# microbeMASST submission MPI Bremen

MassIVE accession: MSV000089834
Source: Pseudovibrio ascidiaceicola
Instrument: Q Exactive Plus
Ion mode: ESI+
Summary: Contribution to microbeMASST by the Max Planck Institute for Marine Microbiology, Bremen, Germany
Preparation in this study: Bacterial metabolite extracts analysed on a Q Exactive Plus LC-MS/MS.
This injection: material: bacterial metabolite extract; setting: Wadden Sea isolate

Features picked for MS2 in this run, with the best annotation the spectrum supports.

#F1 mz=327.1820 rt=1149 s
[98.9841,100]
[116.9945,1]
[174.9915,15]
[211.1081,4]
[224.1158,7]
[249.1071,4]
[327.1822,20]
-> No annotation.

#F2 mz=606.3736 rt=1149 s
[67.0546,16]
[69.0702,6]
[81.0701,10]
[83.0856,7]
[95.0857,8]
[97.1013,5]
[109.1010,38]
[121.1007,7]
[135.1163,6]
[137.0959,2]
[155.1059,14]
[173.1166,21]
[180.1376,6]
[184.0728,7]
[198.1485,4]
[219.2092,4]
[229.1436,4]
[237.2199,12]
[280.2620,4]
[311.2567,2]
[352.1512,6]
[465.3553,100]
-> Peaks explained: 465.3553 C28H49O5+, 173.1166 C9H17O3+, 109.1010 C8H13+, 67.0546 C5H7+. The ion is C30H57NO9P+. Confidence 0.97.

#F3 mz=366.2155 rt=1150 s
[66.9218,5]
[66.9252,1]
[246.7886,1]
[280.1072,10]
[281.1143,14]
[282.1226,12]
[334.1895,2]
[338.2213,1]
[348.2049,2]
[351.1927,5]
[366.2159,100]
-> Peaks explained: 334.1895 C21H24N3O+, 282.1226 C16H16N3O2+, 280.1072 C16H14N3O2+. The ion is C22H28N3O2+. Confidence 0.98.

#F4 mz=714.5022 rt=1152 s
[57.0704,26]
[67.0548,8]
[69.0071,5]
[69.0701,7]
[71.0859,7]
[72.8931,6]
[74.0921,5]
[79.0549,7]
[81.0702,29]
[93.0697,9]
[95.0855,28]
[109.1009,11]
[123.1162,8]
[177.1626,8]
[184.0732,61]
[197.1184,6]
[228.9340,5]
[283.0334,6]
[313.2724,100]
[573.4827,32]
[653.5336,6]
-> Peaks explained: 313.2724 C19H37O3+, 184.0732 C5H15NO4P+. The ion is C39H73NO8P+. Confidence 0.99.

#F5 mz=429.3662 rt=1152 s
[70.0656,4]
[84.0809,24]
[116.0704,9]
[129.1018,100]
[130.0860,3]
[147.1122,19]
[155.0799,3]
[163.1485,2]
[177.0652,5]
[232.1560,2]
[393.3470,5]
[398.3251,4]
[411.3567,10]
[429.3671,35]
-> Fragment formulas: 411.3567 C24H47N2O3+, 393.3470 C24H45N2O2+, 147.1122 C6H15N2O2+, 130.0860 C6H12NO2+, 129.1018 C6H13N2O+, 84.0809 C5H10N+. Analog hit: 3-hydroxylauroyl lysine | CCCCCCCCCC(O)CC(=O)NC(CCCCN)C(=O)O | [M+H]+ | delta +84.0939 | +C6H12. So [M+H]+ of C24H48N2O4. Probably C6H12 more (longer chain); the site is not known. Treat the relationship as a lead only.

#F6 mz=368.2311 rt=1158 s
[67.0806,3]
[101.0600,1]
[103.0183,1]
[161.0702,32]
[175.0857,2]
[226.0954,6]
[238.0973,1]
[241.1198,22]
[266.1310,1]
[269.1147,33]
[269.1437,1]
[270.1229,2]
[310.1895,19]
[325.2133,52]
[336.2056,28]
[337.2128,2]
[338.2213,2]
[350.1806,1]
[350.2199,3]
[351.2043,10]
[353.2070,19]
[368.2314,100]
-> Fragment formulas: 336.2056 C21H26N3O+, 161.0702 C9H9N2O+. C22H30N3O2+; most likely C22H29N3O2 as [M+H]+. No structure assigned. Confidence 0.93.
Possible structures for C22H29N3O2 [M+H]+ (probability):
  14% CCCCCCCc1c(C)[nH]c(C=C2N=C(c3ccc[nH]3)C=C2O)c1OC (in silico)
  3% CCCCCCCc1c(C)[nH]c(C=C2N=C(c3ccc[nH]3)C=C2OC)c1O (in silico)
  83% not listed

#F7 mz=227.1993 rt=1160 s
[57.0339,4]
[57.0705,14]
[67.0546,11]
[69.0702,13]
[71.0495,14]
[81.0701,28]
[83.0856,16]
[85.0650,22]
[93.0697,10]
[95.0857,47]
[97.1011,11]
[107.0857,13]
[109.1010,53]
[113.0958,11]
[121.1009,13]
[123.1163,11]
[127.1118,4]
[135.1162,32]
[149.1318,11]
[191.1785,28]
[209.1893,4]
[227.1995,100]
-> Fragment formulas: 191.1785 C14H23+, 109.1010 C8H13+, 95.0857 C7H11+, 85.0650 C5H9O+, 83.0856 C6H11+, 81.0701 C6H9+. C14H27O2+; most likely C14H26O2 as [M+H]+. No structure assigned. Confidence 0.88.
Possible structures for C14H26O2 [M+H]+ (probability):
  6% oxacyclopentadecan-8-one, O=C1CCCCCCCOCCCCCC1
  5% 14-hydroxytetradec-9-en-2-one, CC(=O)CCCCCCC=CCCCCO
  4% tetradeca-5,9-diene-1,14-diol, OCCCCC=CCCC=CCCCCO
  85% not listed

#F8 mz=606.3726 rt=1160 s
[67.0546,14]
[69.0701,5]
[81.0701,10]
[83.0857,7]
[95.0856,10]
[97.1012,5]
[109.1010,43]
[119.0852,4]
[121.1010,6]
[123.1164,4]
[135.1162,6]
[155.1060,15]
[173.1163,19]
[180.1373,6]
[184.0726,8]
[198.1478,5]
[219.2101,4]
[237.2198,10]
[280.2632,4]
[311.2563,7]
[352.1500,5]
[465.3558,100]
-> Assigned ions: 465.3558 C28H49O5+, 109.1010 C8H13+. The ion is C30H57NO9P+. Likely class: Glycerophospholipids. Confidence 0.97.

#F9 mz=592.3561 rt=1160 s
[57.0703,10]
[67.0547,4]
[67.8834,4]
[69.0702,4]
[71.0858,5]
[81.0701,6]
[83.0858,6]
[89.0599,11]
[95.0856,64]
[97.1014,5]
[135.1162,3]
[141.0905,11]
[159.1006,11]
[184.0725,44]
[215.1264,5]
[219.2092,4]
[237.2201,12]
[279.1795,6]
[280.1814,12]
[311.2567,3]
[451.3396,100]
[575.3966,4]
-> Fragment formulas: 451.3396 C27H47O5+, 184.0725 C5H15NO4P+, 95.0856 C7H11+. The ion is C29H55NO9P+. Likely class: Glycerophospholipids. Confidence 0.96.

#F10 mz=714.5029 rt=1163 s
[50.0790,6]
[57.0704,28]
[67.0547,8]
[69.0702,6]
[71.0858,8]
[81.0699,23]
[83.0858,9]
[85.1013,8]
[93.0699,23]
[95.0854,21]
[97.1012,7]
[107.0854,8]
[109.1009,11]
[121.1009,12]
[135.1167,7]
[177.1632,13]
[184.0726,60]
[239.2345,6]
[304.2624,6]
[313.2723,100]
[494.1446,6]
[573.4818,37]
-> Main product ions: 313.2723 C19H37O3+, 184.0726 C5H15NO4P+, 93.0699 C7H9+, 57.0704 C4H9+. The ion is C39H73NO8P+. Likely class: Glycerophospholipids. Confidence 0.99.

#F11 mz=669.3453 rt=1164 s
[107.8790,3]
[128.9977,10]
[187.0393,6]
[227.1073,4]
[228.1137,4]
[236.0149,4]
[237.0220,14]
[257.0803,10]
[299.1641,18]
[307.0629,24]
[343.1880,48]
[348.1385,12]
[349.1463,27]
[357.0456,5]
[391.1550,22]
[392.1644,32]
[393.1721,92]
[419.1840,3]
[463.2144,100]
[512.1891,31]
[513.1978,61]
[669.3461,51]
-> No confident match or formula.

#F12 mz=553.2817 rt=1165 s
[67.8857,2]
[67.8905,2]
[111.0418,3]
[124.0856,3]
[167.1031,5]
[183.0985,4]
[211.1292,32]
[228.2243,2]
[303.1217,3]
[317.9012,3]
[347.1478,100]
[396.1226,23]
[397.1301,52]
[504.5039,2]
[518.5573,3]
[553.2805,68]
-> No confident match or formula.

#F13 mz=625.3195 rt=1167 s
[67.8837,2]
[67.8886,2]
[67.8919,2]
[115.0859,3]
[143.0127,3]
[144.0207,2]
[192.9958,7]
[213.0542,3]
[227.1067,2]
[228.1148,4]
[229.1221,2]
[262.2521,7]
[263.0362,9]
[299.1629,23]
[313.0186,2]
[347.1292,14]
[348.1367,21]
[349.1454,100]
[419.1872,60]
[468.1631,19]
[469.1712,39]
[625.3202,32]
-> Unassigned.

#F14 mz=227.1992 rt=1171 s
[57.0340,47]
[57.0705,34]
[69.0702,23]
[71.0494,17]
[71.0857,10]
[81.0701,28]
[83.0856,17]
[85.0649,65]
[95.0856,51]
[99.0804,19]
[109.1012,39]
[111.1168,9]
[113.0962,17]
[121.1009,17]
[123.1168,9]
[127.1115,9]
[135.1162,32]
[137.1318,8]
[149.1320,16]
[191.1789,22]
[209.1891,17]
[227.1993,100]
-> Assigned ions: 95.0856 C7H11+, 85.0649 C5H9O+. C14H27O2+; most likely C14H26O2 as [M+H]+. No structure assigned. Confidence 0.92.

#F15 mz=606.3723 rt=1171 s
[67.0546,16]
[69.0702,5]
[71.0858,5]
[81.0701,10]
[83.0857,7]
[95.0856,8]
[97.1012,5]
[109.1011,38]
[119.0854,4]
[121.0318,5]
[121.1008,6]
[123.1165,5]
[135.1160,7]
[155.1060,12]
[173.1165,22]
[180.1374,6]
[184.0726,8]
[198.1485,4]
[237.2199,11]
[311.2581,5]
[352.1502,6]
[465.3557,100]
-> Peaks explained: 465.3557 C28H49O5+, 173.1165 C9H17O3+, 109.1011 C8H13+, 67.0546 C5H7+. The ion is C30H57NO9P+. Likely class: Glycerophospholipids. Confidence 0.97.

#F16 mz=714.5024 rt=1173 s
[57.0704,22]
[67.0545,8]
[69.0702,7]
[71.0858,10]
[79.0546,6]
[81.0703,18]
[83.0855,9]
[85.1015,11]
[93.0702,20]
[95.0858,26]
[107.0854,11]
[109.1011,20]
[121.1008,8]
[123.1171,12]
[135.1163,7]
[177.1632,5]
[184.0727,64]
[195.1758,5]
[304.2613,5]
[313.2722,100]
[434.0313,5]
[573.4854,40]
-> Main product ions: 313.2722 C19H37O3+, 184.0727 C5H15NO4P+. The ion is C39H73NO8P+. Confidence 0.99.

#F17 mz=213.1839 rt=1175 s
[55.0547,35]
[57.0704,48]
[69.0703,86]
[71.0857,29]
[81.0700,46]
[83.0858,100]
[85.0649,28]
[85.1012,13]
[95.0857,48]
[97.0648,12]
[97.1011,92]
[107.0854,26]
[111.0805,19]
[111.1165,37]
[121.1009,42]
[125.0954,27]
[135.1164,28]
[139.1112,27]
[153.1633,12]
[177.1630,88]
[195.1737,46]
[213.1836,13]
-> Fragment formulas: 177.1630 C13H21+, 97.1011 C7H13+, 83.0858 C6H11+. The ion is C13H25O2+. Confidence 1.00.
Possible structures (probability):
  4% 13-Hydroxytridecanoic acid, O=C(O)CCCCCCCCCCCCO as [M+H-H2O]+
  4% delta-Tridecalactone, CCCCCCCCC1CCCC(=O)O1 as [M+H]+
  3% 8-hydroxytridecanoic acid, CCCCCC(O)CCCCCCC(=O)O as [M+H-H2O]+
  89% not listed

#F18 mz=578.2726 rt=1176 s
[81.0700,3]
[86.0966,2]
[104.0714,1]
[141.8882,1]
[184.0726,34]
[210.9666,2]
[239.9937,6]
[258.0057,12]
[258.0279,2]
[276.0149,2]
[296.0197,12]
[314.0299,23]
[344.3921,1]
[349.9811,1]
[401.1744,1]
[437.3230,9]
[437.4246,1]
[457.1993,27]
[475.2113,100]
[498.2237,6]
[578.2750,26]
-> Unknown.

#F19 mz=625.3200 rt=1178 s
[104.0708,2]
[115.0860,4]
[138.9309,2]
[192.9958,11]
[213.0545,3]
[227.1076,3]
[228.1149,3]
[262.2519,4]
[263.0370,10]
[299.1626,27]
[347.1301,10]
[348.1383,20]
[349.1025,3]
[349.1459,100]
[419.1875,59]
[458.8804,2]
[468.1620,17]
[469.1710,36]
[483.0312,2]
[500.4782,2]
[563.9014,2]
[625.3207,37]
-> Unassigned.

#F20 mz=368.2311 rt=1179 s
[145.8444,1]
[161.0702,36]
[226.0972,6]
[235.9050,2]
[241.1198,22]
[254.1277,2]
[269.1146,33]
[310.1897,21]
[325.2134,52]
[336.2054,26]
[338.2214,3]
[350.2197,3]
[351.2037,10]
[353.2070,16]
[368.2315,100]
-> Main product ions: 336.2054 C21H26N3O+, 161.0702 C9H9N2O+. C22H30N3O2+; most likely C22H29N3O2 as [M+H]+. No structure assigned. Confidence 0.93.
Possible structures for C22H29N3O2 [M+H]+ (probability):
  14% CCCCCCCc1c(C)[nH]c(C=C2N=C(c3ccc[nH]3)C=C2O)c1OC (in silico)
  3% CCCCCCCc1c(C)[nH]c(C=C2N=C(c3ccc[nH]3)C=C2OC)c1O (in silico)
  83% not listed

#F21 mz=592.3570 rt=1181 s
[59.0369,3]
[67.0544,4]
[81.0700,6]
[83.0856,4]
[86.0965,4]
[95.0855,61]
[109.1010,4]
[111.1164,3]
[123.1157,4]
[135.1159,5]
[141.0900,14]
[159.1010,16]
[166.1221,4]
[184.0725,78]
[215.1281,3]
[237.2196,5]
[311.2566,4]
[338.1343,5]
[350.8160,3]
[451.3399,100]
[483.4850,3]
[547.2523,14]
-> The ion is C29H55NO9P+. Confidence 0.96.

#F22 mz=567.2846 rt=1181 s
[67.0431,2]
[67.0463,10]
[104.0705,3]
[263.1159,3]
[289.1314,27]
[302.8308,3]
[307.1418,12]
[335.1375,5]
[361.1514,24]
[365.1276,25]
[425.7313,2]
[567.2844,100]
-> Not annotated.

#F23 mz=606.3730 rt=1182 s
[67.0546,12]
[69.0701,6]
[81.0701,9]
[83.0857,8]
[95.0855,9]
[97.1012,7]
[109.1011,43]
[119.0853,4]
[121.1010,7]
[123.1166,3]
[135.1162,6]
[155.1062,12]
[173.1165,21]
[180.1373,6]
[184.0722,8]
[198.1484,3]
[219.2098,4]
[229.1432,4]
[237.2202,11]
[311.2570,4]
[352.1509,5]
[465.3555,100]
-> Peaks explained: 465.3555 C28H49O5+, 109.1011 C8H13+. The ion is C30H57NO9P+. Confidence 0.97.

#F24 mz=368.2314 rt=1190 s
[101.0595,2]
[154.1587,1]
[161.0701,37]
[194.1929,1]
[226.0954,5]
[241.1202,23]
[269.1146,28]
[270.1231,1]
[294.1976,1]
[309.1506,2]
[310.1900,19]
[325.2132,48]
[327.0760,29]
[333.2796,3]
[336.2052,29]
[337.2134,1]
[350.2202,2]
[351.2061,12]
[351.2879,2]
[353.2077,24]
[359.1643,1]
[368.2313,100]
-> Fragments: 336.2052 C21H26N3O+, 310.1900 C19H24N3O+, 161.0701 C9H9N2O+. C22H30N3O2+; most likely C22H29N3O2 as [M+H]+. No structure assigned. Confidence 0.92.
Possible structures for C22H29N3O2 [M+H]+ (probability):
  14% CCCCCCCc1c(C)[nH]c(C=C2N=C(c3ccc[nH]3)C=C2O)c1OC (in silico)
  3% CCCCCCCc1c(C)[nH]c(C=C2N=C(c3ccc[nH]3)C=C2OC)c1O (in silico)
  83% not listed

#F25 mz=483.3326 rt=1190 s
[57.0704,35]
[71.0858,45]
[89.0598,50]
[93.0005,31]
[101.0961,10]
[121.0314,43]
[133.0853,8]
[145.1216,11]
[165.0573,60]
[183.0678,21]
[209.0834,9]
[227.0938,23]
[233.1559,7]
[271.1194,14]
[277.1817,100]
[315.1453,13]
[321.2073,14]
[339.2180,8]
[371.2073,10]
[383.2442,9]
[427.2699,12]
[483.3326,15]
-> The ion is C24H51O7S+. This ion alone may not settle the call. Confidence 0.91.
